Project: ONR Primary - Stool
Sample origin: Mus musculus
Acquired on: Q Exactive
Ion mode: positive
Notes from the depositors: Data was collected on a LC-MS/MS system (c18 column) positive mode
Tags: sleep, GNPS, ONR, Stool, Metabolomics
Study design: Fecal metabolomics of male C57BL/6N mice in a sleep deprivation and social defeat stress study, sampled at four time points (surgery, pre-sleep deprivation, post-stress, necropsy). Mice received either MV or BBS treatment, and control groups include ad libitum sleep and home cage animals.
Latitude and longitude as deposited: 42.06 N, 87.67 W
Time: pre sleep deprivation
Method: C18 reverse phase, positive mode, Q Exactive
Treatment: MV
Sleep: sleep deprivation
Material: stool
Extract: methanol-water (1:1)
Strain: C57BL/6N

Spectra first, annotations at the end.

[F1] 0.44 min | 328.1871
70.065 = 25 "C4H8N+" / 72.081 = 10 "C4H10N+" / 84.044 = 3 "C4H6NO+" / 84.081 = 33 "C5H10N+" / 95.060 = 5 "C5H7N2+" / 110.071 = 67 "C5H8N3+" / 111.055 = 3 "C5H7N2O+" / 112.087 = 4 "C5H10N3+" / 116.070 = 13 "C5H10NO2+" / 128.071 = 4 "C6H10NO2+" / 129.102 = 3 / 130.086 = 11 "C6H12NO2+" / 136.076 = 3 "C8H10NO+" / 154.086 = 3 "C8H12NO2+" / 156.077 = 51 "C6H10N3O2+" / 168.066 = 3 "C8H10NO3+" / 282.181 = 23 "C14H24N3O3+" / 310.089 = 3 / 310.128 = 4 / 311.124 = 3 / 311.160 = 4 "C15H23N2O5+" / 328.186 = 100 "precursor"
[F2] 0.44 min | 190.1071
55.055 = 21 "C4H7+" / 70.065 = 14 "C4H8N+" / 72.081 = 36 "C4H10N+" / 83.049 = 13 "C5H7O+" / 84.081 = 71 "C5H10N+" / 85.065 = 47 "C5H9O+" / 86.096 = 26 "C5H12N+" / 100.076 = 22 "C5H10NO+" / 101.060 = 37 "C5H9O2+" / 102.091 = 58 "C5H12NO+" / 112.076 = 30 "C6H10NO+" / 120.081 = 12 / 126.091 = 18 "C7H12NO+" / 130.086 = 27 "C6H12NO2+" / 144.102 = 100 "C7H14NO2+" / 144.138 = 41 / 148.097 = 25 "C6H14NO3+" / 154.087 = 11 "C8H12NO2+" / 154.123 = 36 / 172.097 = 20 "C8H14NO3+" / 172.133 = 37 / 190.107 = 18 "precursor"
[F3] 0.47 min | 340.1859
70.065 = 14 "C4H8N+" / 72.081 = 7 "C4H10N+" / 83.049 = 3 "C5H7O+" / 84.081 = 45 "C5H10N+" / 86.097 = 7 "C5H12N+" / 110.071 = 20 "C5H8N3+" / 111.055 = 3 "C5H7N2O+" / 116.070 = 9 "C5H10NO2+" / 122.071 = 8 "C6H8N3+" / 128.071 = 3 "C6H10NO2+" / 129.102 = 3 "C6H13N2O+" / 130.086 = 12 "C6H12NO2+" / 136.076 = 4 "C8H10NO+" / 138.055 = 3 "C7H8NO2+" / 156.077 = 7 "C6H10N3O2+" / 177.102 = 3 "C10H13N2O+" / 211.054 = 9 / 277.154 = 34 "C15H21N2O3+" / 295.111 = 4 / 295.164 = 26 "C15H23N2O4+" / 296.197 = 4 "C15H26N3O3+" / 340.187 = 100 "precursor"
[F4] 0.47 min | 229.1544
69.070 = 4 "C5H9+" / 70.065 = 64 "C4H8N+" / 72.081 = 20 "C4H10N+" / 84.044 = 8 "C4H6NO+" / 84.081 = 31 "C5H10N+" / 86.096 = 23 "C5H12N+" / 98.060 = 4 / 112.076 = 4 "C6H10NO+" / 114.091 = 24 "C6H12NO+" / 116.070 = 100 "C5H10NO2+" / 124.039 = 4 "C6H6NO2+" / 129.102 = 4 "C6H13N2O+" / 182.081 = 7 / 182.117 = 4 "C10H16NO2+" / 183.076 = 12 / 183.112 = 7 "C9H15N2O2+" / 184.042 = 10 / 184.097 = 10 "C9H14NO3+" / 211.107 = 4 / 212.093 = 17 / 212.128 = 47 "C11H18NO3+" / 229.154 = 61 "precursor"
[F5] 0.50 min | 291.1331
56.050 = 17 "C3H6N+" / 60.081 = 8 "C3H10N+" / 70.066 = 20 "C4H8N+" / 72.081 = 6 "C4H10N+" / 74.060 = 9 "C3H8NO+" / 84.045 = 8 "C4H6NO+" / 84.081 = 53 "C5H10N+" / 86.061 = 6 "C4H8NO+" / 86.096 = 27 "C5H12N+" / 100.076 = 20 "C5H10NO+" / 102.055 = 76 "C4H8NO2+" / 116.071 = 7 "C5H10NO2+" / 128.070 = 7 "C6H10NO2+" / 130.087 = 17 "C6H12NO2+" / 146.082 = 9 "C6H12NO3+" / 160.076 = 6 "C10H10NO+" / 204.066 = 22 "C11H10NO3+" / 232.061 = 25 "C12H10NO4+" / 245.094 = 17 / 245.151 = 7 / 273.054 = 6 / 291.135 = 100 "precursor"
[F6] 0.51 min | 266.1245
55.055 = 3 / 70.065 = 3 / 71.049 = 2 / 73.028 = 3 / 84.081 = 12 "C5H10N+" / 99.044 = 4 / 101.060 = 5 "C5H9O2+" / 117.055 = 9 "C5H9O3+" / 122.071 = 25 "C6H8N3+" / 123.074 = 2 / 124.087 = 3 / 144.047 = 6 / 150.077 = 100 "C6H8N5+" / 151.082 = 3 / 166.086 = 8 "C9H12NO2+" / 248.140 = 4
[F7] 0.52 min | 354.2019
70.065 = 4 "C4H8N+" / 84.081 = 10 "C5H10N+" / 101.060 = 3 "C5H9O2+" / 110.071 = 1 / 116.071 = 1 / 122.071 = 2 "C6H8N3+" / 128.071 = 1 / 129.102 = 1 / 130.086 = 3 "C6H12NO2+" / 191.118 = 7 "C11H15N2O+" / 225.124 = 4 "C11H17N2O3+" / 291.170 = 49 "C16H23N2O3+" / 292.172 = 3 / 309.180 = 9 "C16H25N2O4+" / 310.212 = 3 "C16H28N3O3+" / 337.174 = 3 / 354.202 = 100 "precursor"
[F8] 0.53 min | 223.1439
55.055 = 20 "C4H7+" / 59.049 = 5 "C3H7O+" / 83.049 = 8 "C5H7O+" / 84.045 = 2 / 84.081 = 16 "C5H10N+" / 86.096 = 2 / 90.055 = 4 "C3H8NO2+" / 94.065 = 2 / 101.060 = 41 "C5H9O2+" / 107.049 = 2 / 123.091 = 61 "C7H11N2+" / 136.062 = 2 / 137.107 = 2 / 149.059 = 2 / 162.127 = 2 / 163.075 = 2 / 178.049 = 2 / 178.086 = 7 "C10H12NO2+" / 178.121 = 2 / 205.097 = 6 / 206.117 = 7 "C12H16NO2+" / 223.144 = 100 "precursor"
[F9] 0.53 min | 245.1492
55.055 = 3 "C4H7+" / 70.065 = 18 "C4H8N+" / 72.081 = 3 "C4H10N+" / 84.081 = 26 "C5H10N+" / 86.060 = 3 "C4H8NO+" / 86.096 = 20 "C5H12N+" / 100.076 = 35 "C5H10NO+" / 101.060 = 17 "C5H9O2+" / 103.123 = 3 "C5H15N2+" / 112.075 = 3 "C6H10NO+" / 116.070 = 10 "C5H10NO2+" / 118.086 = 19 "C5H12NO2+" / 121.065 = 4 "C8H9O+" / 129.102 = 4 "C6H13N2O+" / 130.086 = 10 "C6H12NO2+" / 141.102 = 3 "C7H13N2O+" / 166.086 = 7 "C9H12NO2+" / 182.117 = 3 "C10H16NO2+" / 200.037 = 9 / 200.127 = 25 "C10H18NO3+" / 228.123 = 4 "C11H18NO4+" / 245.149 = 100 "precursor"
[F10] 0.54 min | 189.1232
69.070 = 3 "C5H9+" / 70.065 = 6 / 72.081 = 2 / 75.055 = 13 "C2H7N2O+" / 84.081 = 11 / 86.060 = 2 / 86.096 = 100 "C5H12N+" / 87.100 = 2 / 100.076 = 3 / 110.060 = 3 / 126.091 = 3 / 128.071 = 11 / 129.102 = 2 / 130.086 = 4 / 132.102 = 35 "C6H14NO2+" / 142.086 = 5 / 143.118 = 45 "C7H15N2O+" / 146.060 = 2 / 170.081 = 4 / 172.097 = 2
[F11] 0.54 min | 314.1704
70.065 = 56 "C4H8N+" / 72.081 = 5 "C4H10N+" / 84.081 = 45 "C5H10N+" / 86.096 = 7 "C5H12N+" / 95.060 = 7 "C5H7N2+" / 95.085 = 8 "C7H11+" / 101.060 = 6 "C5H9O2+" / 110.071 = 60 "C5H8N3+" / 112.075 = 6 / 116.070 = 39 "C5H10NO2+" / 128.070 = 7 "C6H10NO2+" / 130.086 = 9 "C6H12NO2+" / 133.032 = 5 / 140.071 = 5 "C7H10NO2+" / 150.091 = 5 "C9H12NO+" / 156.076 = 21 "C6H10N3O2+" / 199.107 = 7 "C9H15N2O3+" / 213.124 = 24 "C10H17N2O3+" / 214.127 = 8 / 268.166 = 42 "C13H22N3O3+" / 295.127 = 6 / 314.171 = 100 "precursor"
[F12] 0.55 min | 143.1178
57.070 = 4 / 69.070 = 19 "C5H9+" / 70.065 = 4 "C4H8N+" / 72.081 = 4 / 75.055 = 16 "C2H7N2O+" / 84.081 = 7 "C5H10N+" / 84.960 = 30 / 85.065 = 6 "C5H9O+" / 86.096 = 100 "C5H12N+" / 87.100 = 2 / 97.008 = 5 / 98.060 = 5 "C5H8NO+" / 98.096 = 6 "C6H12N+" / 102.970 = 5 / 103.054 = 8 / 113.029 = 7 / 114.091 = 2 / 120.023 = 31 / 126.037 = 9 / 126.091 = 5 "C7H12NO+" / 143.117 = 5 "precursor"
[F13] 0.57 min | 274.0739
61.011 = 10 "C2H5S+" / 70.066 = 16 "C4H8N+" / 72.081 = 4 / 83.050 = 3 / 84.081 = 24 "C5H10N+" / 86.097 = 13 "C5H12N+" / 89.042 = 10 "C4H9S+" / 104.053 = 15 "C4H10NS+" / 116.071 = 9 "C5H10NO2+" / 130.087 = 14 "C6H12NO2+" / 133.032 = 40 "C5H9O2S+" / 153.066 = 4 / 157.043 = 12 / 162.055 = 20 "C9H8NO2+" / 164.071 = 11 "C9H10NO2+" / 171.077 = 15 / 208.061 = 9 "C10H10NO4+" / 210.059 = 15 "C10H12NO2S+" / 227.104 = 4 / 256.063 = 100 "C11H14NO4S+" / 256.088 = 4 / 274.075 = 26 "precursor"
[F14] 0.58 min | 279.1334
70.065 = 21 "C4H8N+ pyrrolinium (proline/pyrrolidine immonium)" / 84.081 = 21 "C5H10N+" / 91.054 = 6 "C7H7+ benzyl/tropylium" / 114.055 = 4 "C5H8NO2+ from *N1CCCC1C(=O)O" / 116.070 = 99 "C5H10NO2+ from *N1CCCC1C(=O)O" / 119.049 = 6 "C8H7O+" / 120.081 = 9 "C8H10N+ phenylalanine immonium" / 130.065 = 3 "C9H8N+" / 131.058 = 3 / 132.081 = 5 "C9H10N+" / 136.076 = 100 "C8H10NO+ tyrosine immonium" / 137.079 = 3 / 143.118 = 3 / 144.081 = 3 "C10H10N+" / 147.044 = 4 "C9H7O2+" / 156.081 = 3 "C11H10N+" / 176.070 = 6 "C10H10NO2+" / 216.101 = 4 "C13H14NO2+" / 221.038 = 3 / 234.113 = 15 "C13H16NO3+" / 262.107 = 11 "C14H16NO4+" / 279.134 = 25 "precursor"
[F15] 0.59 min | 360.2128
69.070 = 2 / 70.066 = 3 / 72.081 = 37 "C4H10N+" / 84.044 = 3 / 84.081 = 15 "C5H10N+" / 86.096 = 100 "C5H12N+" / 87.100 = 2 / 110.071 = 3 / 116.071 = 2 / 116.107 = 2 / 118.086 = 2 / 129.102 = 11 "C6H13N2O+" / 130.086 = 7 "C6H12NO2+" / 148.061 = 13 "C5H10NO4+" / 185.164 = 62 "C10H21N2O+" / 213.159 = 19 "C11H21N2O2+" / 247.128 = 7 "C10H19N2O5+"
[F16] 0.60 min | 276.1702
70.065 = 10 "C4H8N+" / 72.081 = 4 / 84.081 = 57 "C5H10N+" / 86.096 = 4 "C5H12N+" / 91.054 = 16 "C7H7+" / 112.039 = 3 / 112.076 = 14 "C6H10NO+" / 120.081 = 25 "C8H10N+" / 129.102 = 11 "C6H13N2O+" / 130.064 = 4 / 130.086 = 11 "C6H12NO2+" / 133.031 = 3 / 138.055 = 5 "C7H8NO2+" / 165.055 = 4 / 175.087 = 24 "C10H11N2O+" / 186.128 = 3 / 203.081 = 5 "C11H11N2O2+" / 230.129 = 6 "C13H16N3O+" / 231.148 = 21 "C14H19N2O+" / 258.123 = 35 / 259.144 = 100 "C15H19N2O2+" / 276.170 = 58 "precursor"
[F17] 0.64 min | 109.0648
53.039 = 18 "C4H5+" / 55.018 = 2 / 65.039 = 3 / 67.055 = 28 "C5H7+" / 72.937 = 4 / 79.054 = 66 "C6H7+" / 80.050 = 9 / 80.057 = 3 / 81.033 = 21 "C5H5O+" / 81.070 = 92 "C6H9+" / 82.065 = 4 / 83.060 = 8 / 86.993 = 2 / 87.004 = 3 / 90.948 = 2 / 91.054 = 4 "C7H7+" / 93.045 = 2 / 95.049 = 2 / 100.024 = 3 / 105.003 = 3 / 109.065 = 100 "precursor"
[F18] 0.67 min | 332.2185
58.911 = 4 / 68.005 = 5 / 72.081 = 43 "C4H10N+" / 84.081 = 62 "C5H10N+" / 86.096 = 100 "C5H12N+" / 90.963 = 4 / 101.060 = 5 "C5H9O2+" / 102.055 = 5 "C4H8NO2+" / 111.864 = 4 / 129.102 = 20 "C6H13N2O+" / 130.086 = 11 "C6H12NO2+" / 133.049 = 4 "C5H9O4+" / 171.079 = 4 / 185.165 = 50 "C10H21N2O+" / 213.160 = 11 "C11H21N2O2+" / 289.014 = 5 / 327.345 = 5
[F19] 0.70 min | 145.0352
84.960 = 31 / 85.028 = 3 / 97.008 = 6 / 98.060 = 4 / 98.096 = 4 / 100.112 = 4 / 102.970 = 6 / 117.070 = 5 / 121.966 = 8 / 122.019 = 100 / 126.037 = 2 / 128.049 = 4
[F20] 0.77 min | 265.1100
58.910 = 5 / 70.066 = 8 "C4H8N+" / 72.075 = 6 / 84.081 = 10 "C5H10N+" / 86.060 = 6 "C4H8NO+" / 101.060 = 11 / 102.055 = 12 / 122.071 = 100 "C6H8N3+" / 144.048 = 30 "C6H10NOS+" / 164.107 = 26 "C10H14NO+" / 165.102 = 9 "C9H13N2O+"

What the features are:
F1 (328.1871): Ion formula probably C15H26N3O5+.
F2 (190.1071): Composition C8H16NO4+; not identified further.
F3 (340.1859): Ion formula probably C16H26N3O5+.
F4 (229.1544): Likely formula C11H20N2O3 ([M+H]+, ion C11H21N2O3+).
Candidates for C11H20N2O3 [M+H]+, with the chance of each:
19% 1-(6-aminohexanoyl)pyrrolidine-2-carboxylic acid, NCCCCCC(=O)N1CCCC1C(=O)O (in silico)
81% something else
F5 (291.1331): Likely formula C15H18N2O4 ([M+H]+, ion C15H19N2O4+).
F6 (266.1245): Likely formula C11H15N5O3 ([M+H]+, ion C11H16N5O3+).
Candidates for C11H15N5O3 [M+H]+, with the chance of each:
22% N6-Methyl-deoxyadenosine, CNc1ncnc2c1ncn2C1CC(O)C(CO)O1
78% something else
F7 (354.2019): Ion formula probably C17H28N3O5+.
F8 (223.1439): Ion formula probably C12H19N2O2+.
F9 (245.1492): Likely formula C11H20N2O4 ([M+H]+, ion C11H21N2O4+).
F10 (189.1232): C8H16N2O3, [M+H]+: Gly-Ile or an isomer (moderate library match). CCC(C)C(NC(=O)CN)C(=O)O The isomer Gly-Leu (CC(C)CC(N=C(O)CN)C(=O)O) fits about as well.
F11 (314.1704): Ion formula probably C14H24N3O5+. Another ion of the same compound would help confirm this.
F12 (143.1178): Composition C7H15N2O+; not identified further. Likely class: Carboxylic acids and derivatives. Possibly formed in the source.
F13 (274.0739): Likely formula C11H15NO5S ([M+H]+, ion C11H16NO5S+). Likely class: Carboxylic acids and derivatives.
Candidates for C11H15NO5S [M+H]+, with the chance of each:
16% CSCCC(NC(=O)c1ccc(CO)o1)C(=O)O (in silico)
84% something else
F14 (279.1334): [M+H]+ of tyrosyl-proline (C14H18N2O4); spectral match. NC(Cc1ccc(O)cc1)C(=O)N1CCCC1C(=O)O
F15 (360.2128): Likely formula C16H29N3O6 ([M+H]+, ion C16H30N3O6+). Likely class: Polypeptides.
Candidates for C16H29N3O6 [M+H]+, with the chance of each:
48% Ile-Val-Glu, CCC(C)C(N)C(=O)NC(C(=O)NC(CCC(=O)O)C(=O)O)C(C)C
6% Leu-Val-Glu, CC(C)CC(N)C(=O)NC(C(=O)NC(CCC(=O)O)C(=O)O)C(C)C
4% Val-Ile-Glu, CCC(C)C(NC(=O)C(N)C(C)C)C(=O)NC(CCC(=O)O)C(=O)O
42% something else
F16 (276.1702): Composition C15H22N3O2+; not identified further.
Candidates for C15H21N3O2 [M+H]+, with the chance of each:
41% 3-(4-aminobutyl)-6-benzylpiperazine-2,5-dione, NCCCCC1NC(=O)C(Cc2ccccc2)NC1=O
59% something else
F17 (109.0648): Composition C7H9O+; not identified further.
F18 (332.2185): Likely formula C15H29N3O5 ([M+H]+, ion C15H30N3O5+).
Candidates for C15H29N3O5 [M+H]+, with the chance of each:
8% Leu-Val-Thr, CC(C)CC(N)C(=O)NC(C(=O)NC(C(=O)O)C(C)O)C(C)C
3% Ile-Val-Thr, CCC(C)C(N)C(=O)NC(C(=O)NC(C(=O)O)C(C)O)C(C)C
89% something else
F19 (145.0352): Unknown.
F20 (265.1100): Composition C12H17N4OS+; not identified further.
